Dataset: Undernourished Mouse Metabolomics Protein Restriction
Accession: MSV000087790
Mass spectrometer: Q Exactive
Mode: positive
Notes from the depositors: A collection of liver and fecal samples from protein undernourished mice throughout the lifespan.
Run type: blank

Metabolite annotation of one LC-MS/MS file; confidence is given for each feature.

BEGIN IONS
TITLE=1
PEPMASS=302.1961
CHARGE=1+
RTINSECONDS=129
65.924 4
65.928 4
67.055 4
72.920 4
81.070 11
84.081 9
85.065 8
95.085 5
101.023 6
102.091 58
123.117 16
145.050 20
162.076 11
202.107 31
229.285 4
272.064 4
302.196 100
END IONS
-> Likely formula C15H27NO5 ([M+H]+, ion C15H28NO5+).
Ranked candidates for C15H27NO5 [M+H]+: CC1(C)CC(O)CC(C)(C)N1CCOC(=O)CCC(=O)O (0.30); CC1(C)CC(OC(=O)CCC(=O)O)CC(C)(C)N1CCO (0.30); none of these (0.40)
Peak assignments: 67.055 C5H7+; 81.070 C6H9+; 84.081 C5H10N+; 85.065 C5H9O+; 95.085 C7H11+; 101.023 C4H5O3+; 102.091 C5H12NO+; 123.117 C9H15+; 145.050 C6H9O4+; 162.076 C6H12NO4+; 202.107 C9H16NO4+; 302.196 C15H28NO5+ precursor

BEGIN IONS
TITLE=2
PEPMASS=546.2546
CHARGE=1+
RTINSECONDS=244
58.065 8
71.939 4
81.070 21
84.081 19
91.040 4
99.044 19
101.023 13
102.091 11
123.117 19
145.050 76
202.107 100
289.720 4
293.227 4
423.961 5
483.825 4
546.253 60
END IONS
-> Best ion formula, uncertain: C25H40NO12+.
Peak assignments: 58.065 C3H8N+; 81.070 C6H9+; 84.081 C5H10N+; 99.044 C5H7O2+; 101.023 C4H5O3+; 102.091 C5H12NO+; 123.117 C9H15+; 145.050 C6H9O4+; 202.107 C9H16NO4+; 546.253 C25H40NO12+ precursor

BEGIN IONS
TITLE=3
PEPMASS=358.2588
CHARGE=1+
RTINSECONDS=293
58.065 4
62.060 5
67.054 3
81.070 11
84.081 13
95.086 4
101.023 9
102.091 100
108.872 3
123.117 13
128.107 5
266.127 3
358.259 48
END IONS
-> Best ion formula, uncertain: C19H36NO5+.
Ranked candidates for C19H35NO5 [M+H]+: CCCCOC(=O)CCC(=O)OC1CC(C)(C)N(CCO)C(C)(C)C1 (in silico) (0.12); none of these (0.88)
Peak assignments: 58.065 C3H8N+; 62.060 C2H8NO+; 81.070 C6H9+; 84.081 C5H10N+; 95.086 C7H11+; 101.023 C4H5O3+; 102.091 C5H12NO+; 123.117 C9H15+; 128.107 C7H14NO+; 358.259 C19H36NO5+ precursor

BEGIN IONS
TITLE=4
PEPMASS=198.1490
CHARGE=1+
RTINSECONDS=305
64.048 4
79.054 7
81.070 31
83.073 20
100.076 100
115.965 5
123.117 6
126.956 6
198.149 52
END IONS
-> Ion formula C11H20NO2+; adduct and structure open.
Peak assignments: 79.054 C6H7+; 81.070 C6H9+; 100.076 C5H10NO+ (loss of C6H10O); 123.117 C9H15+ (loss of C2H5NO2); 198.149 C11H20NO2+ precursor

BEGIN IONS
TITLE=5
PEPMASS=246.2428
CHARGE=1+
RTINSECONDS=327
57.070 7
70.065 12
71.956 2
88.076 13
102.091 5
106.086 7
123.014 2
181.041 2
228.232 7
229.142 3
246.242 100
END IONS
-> Ion formula C14H32NO2+; adduct and structure open.
Peak assignments: 57.070 C4H9+; 228.232 C14H30NO+ (loss of H2O); 246.242 C14H32NO2+ precursor

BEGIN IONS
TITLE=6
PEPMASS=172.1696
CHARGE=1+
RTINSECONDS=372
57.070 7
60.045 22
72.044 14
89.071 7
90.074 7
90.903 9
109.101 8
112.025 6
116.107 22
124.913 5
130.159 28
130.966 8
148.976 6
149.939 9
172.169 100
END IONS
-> Likely formula C10H21NO ([M+H]+, ion C10H22NO+). Class: Carboxylic acids and derivatives.
Ranked candidates for C10H21NO [M+H]+: N,N-Dibutylacetamide, CCCCN(CCCC)C(C)=O (0.50); none of these (0.50)
Peak assignments: 57.070 C4H9+; 60.045 C2H6NO+; 72.044 C3H6NO+; 109.101 C8H13+ (loss of C2H9NO); 116.107 C6H14NO+ (loss of C4H8); 130.159 C8H20N+ (loss of C2H2O); 172.169 C10H22NO+ precursor

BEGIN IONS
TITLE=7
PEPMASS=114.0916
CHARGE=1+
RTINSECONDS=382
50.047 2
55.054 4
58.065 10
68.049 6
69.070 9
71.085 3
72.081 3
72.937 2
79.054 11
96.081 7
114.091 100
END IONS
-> Ion formula C6H12NO+; adduct and structure open.
Peak assignments: 55.054 C4H7+ (loss of C2H5NO); 58.065 C3H8N+ (loss of C3H4O); 68.049 C4H6N+ (loss of C2H6O); 69.070 C5H9+ (loss of CH3NO); 71.085 C5H11+ (loss of HNCO); 72.081 C4H10N+ (loss of C2H2O); 79.054 C6H7+ (loss of H2O + NH3); 96.081 C6H10N+ (loss of H2O); 114.091 C6H12NO+ precursor

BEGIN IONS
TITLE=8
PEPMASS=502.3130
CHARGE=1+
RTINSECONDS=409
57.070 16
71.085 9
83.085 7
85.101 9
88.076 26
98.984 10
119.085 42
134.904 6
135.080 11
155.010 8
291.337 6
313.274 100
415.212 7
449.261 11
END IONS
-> Ion formula C22H49NO9P+; adduct and structure open. Class: Glycerophospholipids.
Peak assignments: 57.070 C4H9+; 71.085 C5H11+; 83.085 C6H11+; 85.101 C6H13+; 98.984 H4O4P+; 119.085 C9H11+; 135.080 C9H11O+; 155.010 C3H8O5P+; 313.274 C19H37O3+
